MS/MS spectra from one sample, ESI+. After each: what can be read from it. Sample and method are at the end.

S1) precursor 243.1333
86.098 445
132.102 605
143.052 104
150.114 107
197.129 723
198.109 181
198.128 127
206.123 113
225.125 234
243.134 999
Likely formula C11H18N2O4 ([M+H]+, ion C11H19N2O4+). Likely class: Carboxylic acids and derivatives. (p = 0.79). RT = 2.4 min.
Assigned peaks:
  86.098: C5H12N+ (loss of C6H7NO4)
  132.102: C6H14NO2+ (loss of C5H5NO2)
  150.114: C6H16NO3+ (loss of C5H3NO)
  197.129: C10H17N2O2+ (loss of CH2O2)
  225.125: C11H17N2O3+ (loss of H2O)
  243.134: C11H19N2O4+ (precursor)
Possible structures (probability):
  Pyroglutamylleucine, CC(C)CC(NC(=O)C1CCC(=O)N1)C(=O)O as [M+H]+: 38%
  gamma-Glutamylleucine, CC(C)CC(NC(=O)CCC(N)C(=O)O)C(=O)O as [M+H-H2O]+: 5%
  other: 57%

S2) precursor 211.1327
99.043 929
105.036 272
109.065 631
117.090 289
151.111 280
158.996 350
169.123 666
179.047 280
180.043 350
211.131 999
The ion is C12H19O3+. (p = 0.97). RT = 2.4 min.
Assigned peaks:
  99.043: C5H7O2+ (loss of C7H12O)
  109.065: C7H9O+ (loss of C5H10O2)
  117.090: C6H13O2+ (loss of C6H6O)
  151.111: C10H15O+ (loss of C2H4O2)
  169.123: C10H17O2+ (loss of C2H2O)
  211.131: C12H19O3+ (precursor)
Possible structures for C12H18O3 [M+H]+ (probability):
  Jasmonic acid, CCC=CCC1C(=O)CCC1CC(=O)O: 6%
  4,5,6-trimethyl-2-(2-oxopropyl)cyclohexane-1,3-dione, CC(=O)CC1C(=O)C(C)C(C)C(C)C1=O: 4%
  [(1E,3E)-3-formylnona-1,3-dienyl] acetate, CCCCCC=C(C=O)C=COC(C)=O: 3%
  other: 87%

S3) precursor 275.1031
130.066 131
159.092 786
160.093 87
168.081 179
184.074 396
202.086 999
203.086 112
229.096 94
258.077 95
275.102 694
Formula only (level 4): C14H14N2O4, [M+H]+. RT = 2.5 min.
Assigned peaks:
  130.066: C9H8N+ (loss of C5H7NO4)
  159.092: C10H11N2+ (loss of C4H4O4)
  168.081: C12H10N+ (loss of C2H5NO4)
  202.086: C12H12NO2+ (loss of C2H3NO2)
  229.096: C13H13N2O2+ (loss of CH2O2)
  258.077: C14H12NO4+ (loss of NH3)
  275.102: C14H15N2O4+ (precursor)

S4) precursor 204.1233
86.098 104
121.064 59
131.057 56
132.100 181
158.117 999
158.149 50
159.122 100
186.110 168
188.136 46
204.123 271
The ion is C9H18NO4+. Likely class: Carboxylic acids and derivatives. (p = 0.92). RT = 2.6 min.
Assigned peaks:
  86.098: C5H12N+ (loss of C4H6O4)
  121.064: C8H9O+ (loss of CH9NO3)
  132.100: C6H14NO2+ (loss of C3H4O2)
  158.117: C8H16NO2+ (loss of CH2O2)
  204.123: C9H18NO4+ (precursor)

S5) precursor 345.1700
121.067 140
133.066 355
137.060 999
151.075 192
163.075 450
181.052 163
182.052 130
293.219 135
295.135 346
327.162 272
The ion is C20H25O5+. (p = 1.00). RT = 3.0 min.
Assigned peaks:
  133.066: C9H9O+
  137.060: C8H9O2+
  151.075: C9H11O2+ (loss of C11H14O3)
  163.075: C10H11O2+ (loss of C10H14O3)
  295.135: C19H19O3+ (loss of CH6O2)
  327.162: C20H23O4+ (loss of H2O)
Possible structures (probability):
  Secoisolariciresinol, COc1cc(CC(CO)C(CO)Cc2ccc(O)c(OC)c2)ccc1O as [M+H-H2O]+: 16%
  3,4-Divanillyltetrahydrofuran, COc1cc(CC2COCC2Cc2ccc(O)c(OC)c2)ccc1O as [M+H]+: 11%
  C=C(Cc1ccc(O)c(OC)c1)C(CO)Cc1ccc(O)c(OC)c1 as [M+H]+: 5%
  other: 68%

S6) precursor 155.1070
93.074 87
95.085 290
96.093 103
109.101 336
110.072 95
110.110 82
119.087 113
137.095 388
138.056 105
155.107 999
The ion is C9H15O2+. (p = 1.00). RT = 3.6 min.
Assigned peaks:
  95.085: C7H11+ (loss of C2H4O2)
  109.101: C8H13+ (loss of CH2O2)
  119.087: C9H11+ (loss of 2 H2O)
  137.095: C9H13O+ (loss of H2O)
  155.107: C9H15O2+ (precursor)

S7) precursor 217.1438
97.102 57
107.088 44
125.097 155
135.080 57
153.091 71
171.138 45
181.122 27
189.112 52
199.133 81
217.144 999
Likely formula C11H20O4 ([M+H]+, ion C11H21O4+). (p = 0.91). RT = 4.3 min.
Assigned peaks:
  97.102: C7H13+ (loss of C4H8O4)
  125.097: C8H13O+ (loss of C3H8O3)
  135.080: C9H11O+ (loss of C2H10O3)
  153.091: C9H13O2+ (loss of C2H8O2)
  171.138: C10H19O2+ (loss of CH2O2)
  181.122: C11H17O2+ (loss of 2 H2O)
  189.112: C9H17O4+ (loss of C2H4)
  199.133: C11H19O3+ (loss of H2O)
  217.144: C11H21O4+ (precursor)
Possible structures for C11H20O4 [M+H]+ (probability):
  azelaic acid monoethyl ester, CCOC(=O)CCCCCCCC(=O)O: 54%
  Undecanedioic acid, O=C(O)CCCCCCCCCC(=O)O: 3%
  other: 43%

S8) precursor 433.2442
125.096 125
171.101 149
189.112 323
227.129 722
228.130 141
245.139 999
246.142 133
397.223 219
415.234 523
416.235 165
Ion formula probably C21H37O9+. RT = 4.3 min.
Assigned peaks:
  125.096: C8H13O+
  171.101: C9H15O3+
  189.112: C9H17O4+
  227.129: C12H19O4+
  245.139: C12H21O5+ (loss of C9H16O4)
  397.223: C21H33O7+ (loss of 2 H2O)
  415.234: C21H35O8+ (loss of H2O)

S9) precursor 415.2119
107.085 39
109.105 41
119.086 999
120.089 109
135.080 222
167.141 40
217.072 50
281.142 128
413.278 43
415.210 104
Ion formula probably C22H32NaO6+. (p = 0.58). RT = 5.2 min.
Assigned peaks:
  119.086: C9H11+
  135.080: C9H11O+
  217.072: C9H13O6+ (loss of C13H19Na)
  415.210: C22H32NaO6+ (precursor)

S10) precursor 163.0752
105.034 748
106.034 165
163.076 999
The ion is C10H11O2+. (p = 1.00). RT = 6.1 min.
Assigned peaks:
  105.034: C7H5O+ (loss of C3H6O)
  163.076: C10H11O2+ (precursor)
Possible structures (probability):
  Allyl benzoate, C=CCOC(=O)c1ccccc1 as [M+H]+: 19%
  Benzoylacetone, CC(=O)CC(=O)c1ccccc1 as [M+H]+: 11%
  3-hydroxypropyl benzoate, O=C(OCCCO)c1ccccc1 as [M+H-H2O]+: 6%
  other: 64%

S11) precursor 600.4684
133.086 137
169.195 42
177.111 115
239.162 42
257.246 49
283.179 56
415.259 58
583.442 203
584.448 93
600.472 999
The ion is C30H66NO10+. Likely class: Organooxygen compounds. (p = 1.00). RT = 6.6 min.
Assigned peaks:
  133.086: C6H13O3+
  169.195: C12H25+
  177.111: C8H17O4+
  239.162: C14H23O3+
  257.246: C16H33O2+
  415.259: C18H39O10+ (loss of C12H27N)
  583.442: C30H63O10+ (loss of NH3)
  600.472: C30H66NO10+ (precursor)

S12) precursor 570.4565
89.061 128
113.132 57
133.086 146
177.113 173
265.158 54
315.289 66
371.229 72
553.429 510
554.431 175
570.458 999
The ion is C29H64NO9+. Likely class: Organooxygen compounds. (p = 0.97). RT = 7.0 min.
Assigned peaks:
  89.061: C4H9O2+
  113.132: C8H17+
  133.086: C6H13O3+
  177.113: C8H17O4+
  371.229: C16H35O9+ (loss of C13H29N)
  553.429: C29H61O9+ (loss of NH3)
  570.458: C29H64NO9+ (precursor)

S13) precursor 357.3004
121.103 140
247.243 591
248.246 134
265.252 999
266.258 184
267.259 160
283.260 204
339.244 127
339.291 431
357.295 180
Likely formula C21H40O4 ([M+H]+, ion C21H41O4+). (p = 0.93). RT = 7.4 min.
Assigned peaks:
  121.103: C9H13+
  247.243: C18H31+ (loss of C3H10O4)
  265.252: C18H33O+ (loss of C3H8O3)
  283.260: C18H35O2+ (loss of C3H6O2)
  339.291: C21H39O3+ (loss of H2O)

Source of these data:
Sample origin: Homo sapiens
MS platform: maXis
Preparation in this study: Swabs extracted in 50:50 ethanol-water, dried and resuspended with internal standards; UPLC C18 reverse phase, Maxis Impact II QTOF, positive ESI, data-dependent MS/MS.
Time: Week 8
Method: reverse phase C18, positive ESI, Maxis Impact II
Material: skin swab, upper back
Clinical group: healthy
Title: Lululemon clothes study
